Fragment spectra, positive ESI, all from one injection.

dict(title="S1", precursor_charge="1+", prec_mz=870.4506, peaks={95.049: (15, "C6H7O+"), 97.065: (14, "C6H9O+"), 111.081: (8, "C7H11O+"), 147.117: (7, "C11H15+"), 161.096: (5, "C11H13O+"), 175.112: (6, "C12H15O+"), 189.128: (6, "C13H17O+"), 265.196: (5, "C20H25+"), 325.216: (4, "C22H29O2+"), 377.414: (4, "C27H53+"), 421.275: (5, "C28H37O3+"), 439.280: 6, 445.275: (7, "C30H37O3+"), 463.284: (37, "C30H39O4+"), 481.295: (100, "C30H41O5+"), 499.307: (19, "C30H43O6+")})
Annotation: C43H68NO17+; most likely C43H64O17 as [M+NH4]+. No structure assigned. Observed at 3.7 min.

dict(title="S2", precursor_charge="1+", prec_mz=752.4194, peaks={95.049: (33, "C6H7O+"), 97.065: (13, "C6H9O+"), 109.101: (17, "C8H13+"), 111.081: (26, "C7H11O+"), 123.081: (13, "C8H11O+"), 139.075: (15, "C8H11O2+"), 161.096: (23, "C11H13O+"), 161.133: (7, "C12H17+"), 165.092: (14, "C10H13O2+"), 173.133: (17, "C13H17+"), 175.112: (14, "C12H15O+"), 189.127: (22, "C13H17O+"), 241.159: (18, "C17H21O+"), 445.273: 8, 463.284: 30, 481.295: (100, "C30H41O5+"), 499.305: (32, "C30H43O6+"), 752.420: (7, "precursor")})
Annotation: C39H62NO13+; most likely C39H58O13 as [M+NH4]+. No structure assigned. Class: Steroids and steroid derivatives. Observed at 3.7 min.

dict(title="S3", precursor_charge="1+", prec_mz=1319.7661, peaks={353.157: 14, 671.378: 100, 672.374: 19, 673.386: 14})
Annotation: Not annotated. Observed at 3.9 min.

dict(title="S4", precursor_charge="1+", prec_mz=592.3491, peaks={95.049: (21, "C6H7O+"), 97.065: (17, "C6H9O+"), 111.081: (23, "C7H11O+"), 123.080: (11, "C8H11O+"), 135.080: (8, "C9H11O+"), 139.076: (9, "C8H11O2+"), 151.112: (8, "C10H15O+"), 159.117: (9, "C12H15+"), 161.097: (18, "C11H13O+"), 175.112: (7, "C12H15O+"), 189.127: (14, "C13H17O+"), 241.159: (8, "C17H21O+"), 369.207: (8, "C23H29O4+"), 403.263: 8, 445.274: (10, "C30H37O3+"), 463.285: (38, "C30H39O4+"), 481.295: (100, "C30H41O5+"), 499.305: (26, "C30H43O6+ loss of C2H7NO3")})
Annotation: C32H50NO9+; most likely C32H46O9 as [M+NH4]+. No structure assigned. Class: Steroids and steroid derivatives. Observed at 3.8 min.
Ranked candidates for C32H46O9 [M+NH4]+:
  Cucurbitacin A, CC(=O)OC(C)(C)C=CC(=O)C(C)(O)C1C(O)CC2(C)C3CC=C4C(CC(O)C(=O)C4(C)C)C3(CO)C(=O)CC12C: 0.06
  CC(C)(C=CC(=O)C(C)(O)C1C(O)CC2(C)C3CC=C4C(CC(O)C(=O)C4(C)C)C3(C)C(=O)CC12C)OC(=O)CO (in silico): 0.04
  something else: 0.90

dict(title="S5", precursor_charge="1+", prec_mz=351.2689, peaks={81.070: (16, "C6H9+"), 93.070: (25, "C7H9+"), 95.086: (19, "C7H11+"), 107.085: (17, "C8H11+"), 119.086: (59, "C9H11+"), 121.101: 22, 133.101: (67, "C10H13+"), 135.117: (56, "C10H15+"), 147.117: (29, "C11H15+"), 149.133: (15, "C11H17+"), 161.133: (78, "C12H17+"), 173.134: (19, "C13H17+"), 175.112: (29, "C12H15O+"), 175.148: (49, "C13H19+"), 189.164: (49, "C14H21+"), 333.205: 28, 333.256: 19, 351.268: (100, "precursor")})
Annotation: Ion formula C25H35O+; adduct and structure open. Observed at 3.9 min.

dict(title="S6", precursor_charge="1+", prec_mz=483.3109, peaks={95.049: (60, "C6H7O+"), 97.065: (45, "C6H9O+"), 107.086: (21, "C8H11+"), 111.081: (58, "C7H11O+"), 113.060: (27, "C6H9O2+"), 119.085: (18, "C9H11+"), 123.081: (33, "C8H11O+"), 133.102: (18, "C10H13+"), 137.096: (18, "C9H13O+"), 139.076: (40, "C8H11O2+"), 159.117: (25, "C12H15+"), 161.096: (18, "C11H13O+"), 171.117: (21, "C13H15+"), 187.112: (22, "C13H15O+"), 285.186: 22, 447.289: (27, "C30H39O3+ loss of 2 H2O"), 465.300: (49, "C30H41O4+ loss of H2O"), 483.310: (100, "precursor")})
Annotation: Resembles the [M+H-H2O]+ spectrum of Cucurbitacin D (CC(C)(O)C=CC(=O)C(C)(O)C1C(O)CC2(C)C3CC=C4C(CC(O)C(=O)C4(C)C)C3(C)C(=O)CC12C, m/z 499.3054); the precursor differs by -O. That gives C30H43O5+. The link is tentative. Observed at 3.6 min.

dict(title="S7", precursor_charge="1+", prec_mz=663.3750, peaks={85.029: (11, "C4H5O2+"), 95.086: (24, "C7H11+"), 111.080: (13, "C7H11O+"), 113.096: (100, "C7H13O+"), 123.081: (12, "C8H11O+"), 141.091: (6, "C8H13O2+"), 145.101: (6, "C11H13+"), 147.117: (11, "C11H15+"), 149.096: (12, "C10H13O+"), 163.111: (6, "C11H15O+"), 167.107: (17, "C10H15O2+"), 175.112: (6, "C12H15O+"), 187.112: (6, "C13H15O+"), 189.128: (15, "C13H17O+"), 197.133: (5, "C15H17+"), 447.287: 13, 465.301: (25, "C30H41O4+"), 483.310: (31, "C30H43O5+")})
Annotation: Ion formula C36H55O11+; adduct and structure open. Observed at 3.8 min.

dict(title="S8", precursor_charge="1+", prec_mz=1060.5345, peaks={85.028: (48, "C4H5O2+"), 87.008: (23, "C3H3O3+"), 97.029: (22, "C5H5O2+"), 105.018: (100, "C3H5O4+"), 109.029: (28, "C6H5O2+"), 127.039: (91, "C6H7O3+"), 145.049: (31, "C6H9O4+"), 161.133: (8, "C12H17+"), 217.158: (39, "C15H21O+"), 219.139: (27, "C14H19O2+"), 231.051: (55, "C9H11O7+"), 249.060: (26, "C9H13O8+"), 351.267: 36, 353.247: (12, "C24H33O2+"), 369.279: (12, "C25H37O2+"), 371.257: 9, 417.317: (19, "C30H41O+"), 435.328: (9, "C30H43O2+")})
Annotation: C51H82NO22+; most likely C51H78O22 as [M+NH4]+. No structure assigned. Observed at 3.6 min.

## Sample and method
Sample origin: Cucumis melo
Instrument: Q Exactive
Preparation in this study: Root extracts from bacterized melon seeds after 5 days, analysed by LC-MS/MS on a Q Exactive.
Setting: root position: inicio
Material: seed root
Time: 5 days
Treatment: uninoculated control
Title: Bacterized roots 3
Repository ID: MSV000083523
